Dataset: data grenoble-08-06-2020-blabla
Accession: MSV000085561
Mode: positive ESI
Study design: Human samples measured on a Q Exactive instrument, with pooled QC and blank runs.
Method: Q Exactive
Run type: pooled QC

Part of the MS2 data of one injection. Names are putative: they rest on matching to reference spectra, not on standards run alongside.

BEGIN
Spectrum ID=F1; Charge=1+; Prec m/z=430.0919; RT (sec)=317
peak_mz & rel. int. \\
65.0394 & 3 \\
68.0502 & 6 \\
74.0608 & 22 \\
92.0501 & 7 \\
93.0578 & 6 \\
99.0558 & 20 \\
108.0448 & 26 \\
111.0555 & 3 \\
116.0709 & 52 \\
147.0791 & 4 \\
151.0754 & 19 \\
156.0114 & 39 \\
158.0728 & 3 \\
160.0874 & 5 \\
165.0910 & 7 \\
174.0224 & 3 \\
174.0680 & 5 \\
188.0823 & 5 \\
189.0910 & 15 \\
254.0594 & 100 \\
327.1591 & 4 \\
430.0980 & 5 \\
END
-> C16H20N3O9S+; most likely C16H19N3O9S as [M+H]+. No structure assigned. Estimated probability 0.95.
Possible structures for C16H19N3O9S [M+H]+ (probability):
  Cc1cc(N(C2OC(C(=O)O)C(O)C(O)C2O)S(=O)(=O)c2ccc(N)cc2)no1 (0.43)
  Cc1cc(NS(=O)(=O)c2ccc(NC3OC(C(=O)O)C(O)C(O)C3O)cc2)no1 (in silico) (0.07)
  Cc1cc(N(C(=O)C2OC(O)C(O)C(O)C2O)S(=O)(=O)c2ccc(N)cc2)no1 (0.04)
  not listed (0.46)
Fragment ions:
  68.0502: C4H6N+
  74.0608: C3H8NO+
  92.0501: C6H6N+
  99.0558: C4H7N2O+
  108.0448: C6H6NO+
  116.0709: C5H10NO2+
  151.0754: C9H11O2+
  156.0114: C6H6NO2S+
  160.0874: C9H10N3+
  165.0910: C10H13O2+
  188.0823: C10H10N3O+
  189.0910: C12H13O2+
  254.0594: C15H10O4+•
  430.0980: C16H20N3O9S+ precursor

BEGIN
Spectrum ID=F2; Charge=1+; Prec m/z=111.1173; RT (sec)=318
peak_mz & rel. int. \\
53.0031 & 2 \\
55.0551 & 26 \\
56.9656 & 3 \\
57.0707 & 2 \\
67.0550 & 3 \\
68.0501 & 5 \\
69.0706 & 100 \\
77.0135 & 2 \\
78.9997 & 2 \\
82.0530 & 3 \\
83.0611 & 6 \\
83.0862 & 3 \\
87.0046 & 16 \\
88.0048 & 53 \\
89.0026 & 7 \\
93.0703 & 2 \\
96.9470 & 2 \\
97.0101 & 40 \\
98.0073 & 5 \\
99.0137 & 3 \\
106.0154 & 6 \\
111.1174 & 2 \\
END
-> Composition C8H15+; not identified further. Estimated probability 0.99.
Fragment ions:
  55.0551: C4H7+ loss of C4H8
  69.0706: C5H9+ loss of C3H6
  111.1174: C8H15+ precursor

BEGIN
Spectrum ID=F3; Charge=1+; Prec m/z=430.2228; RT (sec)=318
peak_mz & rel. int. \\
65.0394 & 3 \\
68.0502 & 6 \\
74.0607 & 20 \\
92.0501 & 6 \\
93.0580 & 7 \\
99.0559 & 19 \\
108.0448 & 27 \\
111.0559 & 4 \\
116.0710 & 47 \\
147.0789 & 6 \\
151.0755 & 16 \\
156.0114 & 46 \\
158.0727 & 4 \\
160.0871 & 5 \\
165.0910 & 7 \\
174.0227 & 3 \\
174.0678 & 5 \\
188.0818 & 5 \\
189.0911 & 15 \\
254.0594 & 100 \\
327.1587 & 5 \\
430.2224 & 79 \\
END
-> Composition C24H32NO6+; not identified further. Likely class: Isoquinolines and derivatives. Estimated probability 0.95.
Possible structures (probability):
  COc1ccc(CC2c3cc(OC)c(OC)cc3CC[N+]2(C)CCC(=O)[O-])cc1OC as [M]+ (0.24)
  COC(=O)CCN1CCc2cc(OC)c(OC)cc2C1Cc1ccc(OC)c(OC)c1 as [M+H]+ (0.05)
  COC(=O)C[N+]1(C)CCc2cc(OC)c(OC)cc2C1Cc1ccc(OC)c(OC)c1 as [M]+ (in silico) (0.04)
  not listed (0.67)
Fragment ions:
  68.0502: C4H6N+
  74.0607: C3H8NO+
  92.0501: C6H6N+
  108.0448: C6H6NO+
  116.0710: C5H10NO2+
  151.0755: C9H11O2+
  165.0910: C10H13O2+
  189.0911: C12H13O2+
  254.0594: C15H10O4+•
  430.2224: C24H32NO6+ precursor

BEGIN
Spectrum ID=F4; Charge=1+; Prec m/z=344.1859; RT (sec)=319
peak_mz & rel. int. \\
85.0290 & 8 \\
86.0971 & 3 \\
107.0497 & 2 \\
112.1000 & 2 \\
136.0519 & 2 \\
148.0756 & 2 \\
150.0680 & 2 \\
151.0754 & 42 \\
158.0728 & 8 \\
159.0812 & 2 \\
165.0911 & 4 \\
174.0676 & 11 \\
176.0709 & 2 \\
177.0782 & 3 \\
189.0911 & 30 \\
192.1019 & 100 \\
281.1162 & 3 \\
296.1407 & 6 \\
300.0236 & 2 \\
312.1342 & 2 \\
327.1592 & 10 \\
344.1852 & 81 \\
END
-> Composition C20H26NO4+; not identified further. Likely class: Isoquinolines and derivatives. Estimated probability 1.00.
Fragment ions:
  85.0290: C4H5O2+
  151.0754: C9H11O2+
  174.0676: C11H10O2+•
  189.0911: C12H13O2+
  192.1019: C11H14NO2+
  344.1852: C20H26NO4+ precursor

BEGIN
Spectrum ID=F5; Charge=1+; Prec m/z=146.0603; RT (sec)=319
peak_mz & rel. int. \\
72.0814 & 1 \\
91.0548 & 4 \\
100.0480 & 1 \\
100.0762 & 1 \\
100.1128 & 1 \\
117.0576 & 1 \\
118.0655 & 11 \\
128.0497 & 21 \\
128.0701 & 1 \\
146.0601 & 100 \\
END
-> Composition C9H8NO+; not identified further. Possibly formed in the source. Estimated probability 1.00.
Fragment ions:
  91.0548: C7H7+ loss of C2HNO
  118.0655: C8H8N+ loss of CO
  128.0497: C9H6N+ loss of H2O
  146.0601: C9H8NO+ precursor

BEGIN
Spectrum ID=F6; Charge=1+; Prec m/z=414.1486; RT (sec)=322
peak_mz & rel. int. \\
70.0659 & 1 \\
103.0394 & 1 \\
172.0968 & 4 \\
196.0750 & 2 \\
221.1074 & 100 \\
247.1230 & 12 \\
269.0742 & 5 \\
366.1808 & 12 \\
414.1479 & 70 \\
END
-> C21H24N3O4S+; most likely C21H23N3O4S as [M+H]+. No structure assigned. Likely class: Benzothiazepines. Estimated probability 0.97.
Possible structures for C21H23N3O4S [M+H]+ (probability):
  O=C(O)COCCN1CCN(C2=Nc3ccccc3S(=O)c3ccccc32)CC1 (in silico) (0.20)
  not listed (0.80)
Fragment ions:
  172.0968: C8H14NO3+
  221.1074: C15H13N2+
  414.1479: C21H24N3O4S+ precursor

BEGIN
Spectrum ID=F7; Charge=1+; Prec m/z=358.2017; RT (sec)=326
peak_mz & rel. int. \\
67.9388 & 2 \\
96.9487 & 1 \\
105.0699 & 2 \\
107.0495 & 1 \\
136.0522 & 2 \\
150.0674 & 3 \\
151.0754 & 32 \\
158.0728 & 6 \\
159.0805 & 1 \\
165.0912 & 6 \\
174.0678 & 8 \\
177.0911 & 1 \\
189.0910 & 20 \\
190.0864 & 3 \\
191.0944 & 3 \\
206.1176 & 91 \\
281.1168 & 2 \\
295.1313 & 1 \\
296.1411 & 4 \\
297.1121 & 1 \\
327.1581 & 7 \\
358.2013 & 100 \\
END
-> Composition C21H28NO4+; not identified further. Likely class: Isoquinolines and derivatives. Estimated probability 1.00.
Fragment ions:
  151.0754: C9H11O2+
  165.0912: C10H13O2+
  189.0910: C12H13O2+
  206.1176: C12H16NO2+
  358.2013: C21H28NO4+ precursor

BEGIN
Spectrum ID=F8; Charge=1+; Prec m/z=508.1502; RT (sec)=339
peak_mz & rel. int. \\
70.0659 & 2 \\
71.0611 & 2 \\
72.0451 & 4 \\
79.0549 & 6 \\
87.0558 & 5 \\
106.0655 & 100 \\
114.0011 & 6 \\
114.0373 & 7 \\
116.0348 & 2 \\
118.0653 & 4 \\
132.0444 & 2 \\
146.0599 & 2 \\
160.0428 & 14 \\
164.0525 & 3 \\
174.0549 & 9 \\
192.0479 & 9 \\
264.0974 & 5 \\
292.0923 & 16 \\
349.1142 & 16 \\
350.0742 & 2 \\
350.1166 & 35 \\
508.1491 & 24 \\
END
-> C21H26N5O8S+; most likely C21H25N5O8S as [M+H]+. No structure assigned. Likely class: Peptidomimetics. Estimated probability 0.96.
Fragment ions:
  79.0549: C6H7+
  87.0558: C3H7N2O+
  106.0655: C7H8N+
  114.0011: C4H4NOS+
  114.0373: C5H8NS+
  118.0653: C8H8N+
  160.0428: C6H10NO2S+
  174.0549: C10H8NO2+
  192.0479: C10H10NOS+
  292.0923: C17H14N3S+
  349.1142: C19H17N4OS+
  350.1166: C13H22N2O7S+•
  508.1491: C21H26N5O8S+ precursor

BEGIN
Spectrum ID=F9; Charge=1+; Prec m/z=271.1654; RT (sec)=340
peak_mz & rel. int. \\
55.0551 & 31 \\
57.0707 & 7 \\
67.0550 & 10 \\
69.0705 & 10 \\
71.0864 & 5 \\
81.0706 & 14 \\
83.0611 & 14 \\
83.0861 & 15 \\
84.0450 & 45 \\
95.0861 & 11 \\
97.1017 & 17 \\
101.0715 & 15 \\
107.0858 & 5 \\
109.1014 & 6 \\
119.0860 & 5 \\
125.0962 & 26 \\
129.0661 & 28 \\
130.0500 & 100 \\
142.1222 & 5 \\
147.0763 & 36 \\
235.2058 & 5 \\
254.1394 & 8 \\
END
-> Lipid FA 8:1 amide of glutamine (C13H22N2O4, [M+H]+), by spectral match. Class: N-acyl amide.
Fragment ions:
  55.0551: C4H7+
  67.0550: C5H7+
  69.0705: C5H9+
  81.0706: C6H9+
  83.0611: C4H7N2+
  83.0861: C6H11+
  84.0450: C4H6NO+
  97.1017: C7H13+
  101.0715: C4H9N2O+
  107.0858: C8H11+
  125.0962: C8H13O+
  129.0661: C5H9N2O2+
  130.0500: C5H8NO3+
  147.0763: C5H11N2O3+
  254.1394: C13H20NO4+ loss of NH3

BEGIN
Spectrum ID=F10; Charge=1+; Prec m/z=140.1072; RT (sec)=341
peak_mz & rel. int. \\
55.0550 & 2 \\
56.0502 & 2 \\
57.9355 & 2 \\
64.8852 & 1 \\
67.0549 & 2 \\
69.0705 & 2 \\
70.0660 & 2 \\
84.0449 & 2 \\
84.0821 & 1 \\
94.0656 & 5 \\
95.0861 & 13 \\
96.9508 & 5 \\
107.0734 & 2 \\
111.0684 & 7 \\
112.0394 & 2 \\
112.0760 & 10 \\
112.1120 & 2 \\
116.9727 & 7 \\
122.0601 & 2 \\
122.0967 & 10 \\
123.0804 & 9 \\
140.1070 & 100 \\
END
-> Composition C8H14NO+; not identified further. Estimated probability 0.99.
Fragment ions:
  55.0550: C4H7+ loss of C4H7NO
  56.0502: C3H6N+ loss of C5H8O
  67.0549: C5H7+ loss of C3H7NO
  69.0705: C5H9+ loss of C3H5NO
  70.0660: C4H8N+ loss of C4H6O
  84.0449: C4H6NO+ loss of C4H8
  84.0821: C5H10N+ loss of C3H4O
  94.0656: C6H8N+ loss of C2H6O
  95.0861: C7H11+ loss of CH3NO
  107.0734: C7H9N+•
  112.0760: C6H10NO+ loss of C2H4
  112.1120: C7H14N+ loss of CO
  122.0967: C8H12N+ loss of H2O
  123.0804: C8H11O+ loss of NH3
  140.1070: C8H14NO+ precursor

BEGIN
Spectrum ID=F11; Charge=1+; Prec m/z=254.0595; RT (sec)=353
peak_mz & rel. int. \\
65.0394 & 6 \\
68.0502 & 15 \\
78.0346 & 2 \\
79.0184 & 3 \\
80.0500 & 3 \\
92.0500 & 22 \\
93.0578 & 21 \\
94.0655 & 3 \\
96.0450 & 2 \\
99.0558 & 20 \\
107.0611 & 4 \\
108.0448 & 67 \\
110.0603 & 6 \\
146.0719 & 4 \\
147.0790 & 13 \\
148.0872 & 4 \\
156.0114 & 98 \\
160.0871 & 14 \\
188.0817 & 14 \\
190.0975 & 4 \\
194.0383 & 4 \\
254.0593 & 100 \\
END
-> Composition C10H12N3O3S+; not identified further. Likely class: Benzene and substituted derivatives. Estimated probability 1.00.
Fragment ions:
  65.0394: C5H5+
  68.0502: C4H6N+
  92.0500: C6H6N+
  93.0578: C6H7N+•
  99.0558: C4H7N2O+
  107.0611: C6H7N2+
  108.0448: C6H6NO+
  110.0603: C6H8NO+
  146.0719: C8H8N3+
  147.0790: C8H9N3+•
  156.0114: C6H6NO2S+ loss of C4H6N2O
  160.0871: C9H10N3+ loss of CH2O3S
  188.0817: C10H10N3O+ loss of H2O2S
  254.0593: C10H12N3O3S+ precursor

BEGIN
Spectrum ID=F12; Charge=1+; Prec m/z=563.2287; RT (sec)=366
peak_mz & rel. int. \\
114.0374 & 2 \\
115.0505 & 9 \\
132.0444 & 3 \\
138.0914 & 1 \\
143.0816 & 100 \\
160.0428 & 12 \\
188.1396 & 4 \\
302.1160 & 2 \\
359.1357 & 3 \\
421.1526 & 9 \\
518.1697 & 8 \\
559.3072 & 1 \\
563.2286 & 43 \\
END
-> C25H35N6O7S+; most likely C25H34N6O7S as [M+H]+. No structure assigned. Likely class: Carboxylic acids and derivatives. Estimated probability 0.93.
Possible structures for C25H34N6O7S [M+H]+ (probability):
  CCNC(=O)C(NC(=O)C(NC(=O)N1CCN(CC)C(=O)C1=O)c1ccccc1)C1NC(C(=O)O)C(C)(C)S1 (in silico) (0.17)
  not listed (0.83)
Fragment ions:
  115.0505: C4H7N2O2+
  143.0816: C6H11N2O2+
  160.0428: C6H10NO2S+
  563.2286: C25H35N6O7S+ precursor

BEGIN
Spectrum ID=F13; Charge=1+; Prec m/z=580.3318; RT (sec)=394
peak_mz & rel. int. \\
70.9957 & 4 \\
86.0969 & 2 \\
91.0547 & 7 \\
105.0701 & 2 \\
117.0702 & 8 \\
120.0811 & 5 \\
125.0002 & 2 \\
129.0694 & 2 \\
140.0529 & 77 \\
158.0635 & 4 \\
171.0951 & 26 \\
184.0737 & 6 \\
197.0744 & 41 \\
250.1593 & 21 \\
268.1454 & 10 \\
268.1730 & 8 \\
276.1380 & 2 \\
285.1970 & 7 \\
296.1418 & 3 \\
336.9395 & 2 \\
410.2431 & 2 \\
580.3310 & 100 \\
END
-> Composition C32H46N5O3S+; not identified further. Likely class: Carboxylic acids and derivatives. Estimated probability 0.97.
Fragment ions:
  70.9957: C3H3S+
  91.0547: C7H7+
  117.0702: C9H9+
  120.0811: C8H10N+
  140.0529: C7H10NS+
  158.0635: C7H12NOS+
  171.0951: C8H15N2S+
  197.0744: C9H13N2OS+
  268.1730: C13H24N4S+•
  285.1970: C18H25N2O+
  580.3310: C32H46N5O3S+ precursor

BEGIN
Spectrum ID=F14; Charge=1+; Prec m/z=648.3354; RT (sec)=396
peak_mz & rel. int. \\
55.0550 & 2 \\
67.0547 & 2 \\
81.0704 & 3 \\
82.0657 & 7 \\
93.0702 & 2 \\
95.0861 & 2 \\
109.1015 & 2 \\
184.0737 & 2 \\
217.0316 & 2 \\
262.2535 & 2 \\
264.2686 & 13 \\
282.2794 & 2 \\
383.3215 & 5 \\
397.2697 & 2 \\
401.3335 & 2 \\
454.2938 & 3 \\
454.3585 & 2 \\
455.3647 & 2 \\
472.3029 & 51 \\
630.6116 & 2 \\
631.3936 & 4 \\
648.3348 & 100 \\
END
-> C32H51NNaO11+; most likely C32H51NO11 as [M+Na]+. No structure assigned. Likely class: Steroids and steroid derivatives. Estimated probability 0.95.
Possible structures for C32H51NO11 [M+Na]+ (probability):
  Glycochenodeoxycholic acid 3-glucuronide, CC(CCC(=O)NCC(=O)O)C1CCC2C3C(O)CC4CC(OC5OC(C(=O)O)C(O)C(O)C5O)CCC4(C)C3CCC12C (0.09)
  CC(CCC(=O)NCC(=O)O)C1CCC2C3CCC4CC(OC5OC(C(=O)O)C(O)C(O)C5O)CCC4(C)C3CC(O)C12C (in silico) (0.08)
  not listed (0.83)
Fragment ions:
  81.0704: C6H9+
  82.0657: C5H8N+
  93.0702: C7H9+
  95.0861: C7H11+
  184.0737: C10H11NNaO+
  262.2535: C18H32N+
  454.2938: C26H41NNaO4+
  648.3348: C32H51NNaO11+ precursor

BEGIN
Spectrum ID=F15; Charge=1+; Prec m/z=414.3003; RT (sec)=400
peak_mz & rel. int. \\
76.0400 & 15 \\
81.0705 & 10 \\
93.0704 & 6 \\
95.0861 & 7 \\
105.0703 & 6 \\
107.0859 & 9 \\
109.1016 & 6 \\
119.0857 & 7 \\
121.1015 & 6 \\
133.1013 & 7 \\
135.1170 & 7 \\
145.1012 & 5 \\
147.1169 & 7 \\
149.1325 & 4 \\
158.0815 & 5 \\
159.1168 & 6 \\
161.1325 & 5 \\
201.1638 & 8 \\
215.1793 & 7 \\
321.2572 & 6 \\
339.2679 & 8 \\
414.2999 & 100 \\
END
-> Composition C26H40NO3+; not identified further. Likely class: Steroids and steroid derivatives. Estimated probability 1.00.
Fragment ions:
  76.0400: C2H6NO2+
  81.0705: C6H9+
  93.0704: C7H9+
  95.0861: C7H11+
  105.0703: C8H9+
  107.0859: C8H11+
  109.1016: C8H13+
  119.0857: C9H11+
  121.1015: C9H13+
  133.1013: C10H13+
  135.1170: C10H15+
  145.1012: C11H13+
  147.1169: C11H15+
  149.1325: C11H17+
  158.0815: C7H12NO3+
  159.1168: C12H15+
  161.1325: C12H17+
  201.1638: C15H21+
  414.2999: C26H40NO3+ precursor

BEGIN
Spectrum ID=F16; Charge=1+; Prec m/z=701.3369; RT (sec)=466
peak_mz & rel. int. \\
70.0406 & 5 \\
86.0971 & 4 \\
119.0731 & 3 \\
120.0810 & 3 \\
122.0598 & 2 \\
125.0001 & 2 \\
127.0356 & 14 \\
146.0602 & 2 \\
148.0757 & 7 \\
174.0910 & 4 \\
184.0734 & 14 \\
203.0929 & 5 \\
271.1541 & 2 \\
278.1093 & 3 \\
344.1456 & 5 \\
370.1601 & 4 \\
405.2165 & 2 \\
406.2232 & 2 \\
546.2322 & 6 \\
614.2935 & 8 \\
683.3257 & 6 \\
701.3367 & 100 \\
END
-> C39H46FN4O7+ fits the precursor and fragments; [M+H]+ of C39H45FN4O7. Structure not assigned.
Fragment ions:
  86.0971: C5H12N+
  120.0810: C8H10N+
  122.0598: C7H8NO+
  146.0602: C9H8NO+
  148.0757: C9H10NO+
  278.1093: C17H13FN3+
  370.1601: C28H20N+
  405.2165: C17H30FN4O6+
  546.2322: C32H33FNO6+
  614.2935: C37H41FNO6+ loss of C2H5N3O
  683.3257: C39H44FN4O6+ loss of H2O
  701.3367: C39H46FN4O7+ precursor

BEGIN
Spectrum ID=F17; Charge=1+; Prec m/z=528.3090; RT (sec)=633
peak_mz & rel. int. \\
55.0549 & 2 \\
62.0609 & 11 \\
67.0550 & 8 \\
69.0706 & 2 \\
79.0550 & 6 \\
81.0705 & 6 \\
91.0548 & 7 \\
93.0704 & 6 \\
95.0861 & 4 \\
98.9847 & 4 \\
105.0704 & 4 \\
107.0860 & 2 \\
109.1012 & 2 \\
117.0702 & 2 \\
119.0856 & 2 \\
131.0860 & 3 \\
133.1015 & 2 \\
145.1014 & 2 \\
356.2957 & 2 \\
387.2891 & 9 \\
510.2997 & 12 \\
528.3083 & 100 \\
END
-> Composition C27H47NO7P+; not identified further. Likely class: Glycerophospholipids. Estimated probability 1.00.
Fragment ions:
  55.0549: C4H7+
  62.0609: C2H8NO+
  67.0550: C5H7+
  69.0706: C5H9+
  79.0550: C6H7+
  81.0705: C6H9+
  91.0548: C7H7+
  93.0704: C7H9+
  95.0861: C7H11+
  98.9847: H4O4P+
  105.0704: C8H9+
  107.0860: C8H11+
  109.1012: C8H13+
  117.0702: C9H9+
  119.0856: C9H11+
  131.0860: C10H11+
  133.1015: C10H13+
  145.1014: C11H13+
  356.2957: C24H38NO+
  510.2997: C27H45NO6P+ loss of H2O
  528.3083: C27H47NO7P+ precursor

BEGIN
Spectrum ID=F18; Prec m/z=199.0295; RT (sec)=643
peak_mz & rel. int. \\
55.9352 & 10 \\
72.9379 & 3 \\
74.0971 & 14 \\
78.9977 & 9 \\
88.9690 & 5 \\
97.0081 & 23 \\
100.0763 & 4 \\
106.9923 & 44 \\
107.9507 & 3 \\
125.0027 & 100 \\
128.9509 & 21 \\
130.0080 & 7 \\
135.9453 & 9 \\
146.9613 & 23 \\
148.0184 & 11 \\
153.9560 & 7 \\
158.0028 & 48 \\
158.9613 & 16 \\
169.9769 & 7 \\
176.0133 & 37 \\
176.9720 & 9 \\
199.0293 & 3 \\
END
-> Unassigned.

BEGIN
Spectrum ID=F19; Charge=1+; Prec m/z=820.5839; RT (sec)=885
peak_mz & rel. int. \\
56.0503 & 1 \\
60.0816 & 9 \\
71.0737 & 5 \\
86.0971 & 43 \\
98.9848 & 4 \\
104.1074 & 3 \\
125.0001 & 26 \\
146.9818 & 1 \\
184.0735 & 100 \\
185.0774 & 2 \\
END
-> Composition C47H83NO8P+; not identified further. Likely class: Glycerophospholipids. Estimated probability 0.99.
Fragment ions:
  60.0816: C3H10N+
  86.0971: C5H12N+
  125.0001: C2H6O4P+
  184.0735: C5H15NO4P+
